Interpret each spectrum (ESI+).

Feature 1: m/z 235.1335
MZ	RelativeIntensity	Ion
57.0705	100	C4H9+
73.0288	20	C3H5O2+
90.9768	26
151.0757	12	C9H11O2+ (C5H8O lost)
161.0598	9	C10H9O2+ (C4H10O lost)
172.9775	7
179.0706	50	C10H11O3+ (C4H8 lost)
188.0922	15
217.1227	8	C14H17O2+ (H2O lost)
235.1331	82	precursor
Interpretation: Likely formula C14H18O3 ([M+H]+, ion C14H19O3+). Estimated probability 0.93. tR 270 s.
Chance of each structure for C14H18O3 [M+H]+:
  0.09 7-tert-butyl-5,8-dihydroxy-3,4-dihydro-2H-naphthalen-1-one, CC(C)(C)c1cc(O)c2c(c1O)C(=O)CCC2
  0.04 1-(3-acetyl-5-tert-butyl-2-hydroxyphenyl)ethanone, CC(=O)c1cc(C(C)(C)C)cc(C(C)=O)c1O
  0.04 CC(C)(C)c1cc(C(=O)O)c(O)c2c1CCC2
  0.83 something else

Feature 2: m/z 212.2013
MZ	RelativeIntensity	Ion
58.0657	6	C3H8N+
69.0704	7	C5H9+
73.0400	8
83.0858	11	C6H11+
88.0760	12	C4H10NO+
95.0857	17	C7H11+
121.1016	7
135.1173	9	C10H15+ (C3H11NO lost)
150.0634	13
212.2013	100	precursor
Interpretation: The ion is C13H26NO+. Estimated probability 0.95. tR 274 s.

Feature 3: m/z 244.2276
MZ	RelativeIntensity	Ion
69.0703	24	C5H9+
95.0857	52	C7H11+
109.1014	43	C8H13+
121.1013	40	C9H13+
123.1169	31	C9H15+
135.1169	35
149.1327	45	C11H17+ (C3H13NO2 lost)
151.1484	59	C11H19+ (C3H11NO2 lost)
191.1796	100	C14H23+ (2 H2O + NH3 lost)
227.2009	59	C14H27O2+ (NH3 lost)
Interpretation: The ion is C14H30NO2+. Estimated probability 1.00. tR 282 s.

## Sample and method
Acquired on: Q Exactive
Run type: blank
Method: C18 positive mode DDA Q Exactive
Data set: Maternal Infant Mouse Antibiotics
Accession: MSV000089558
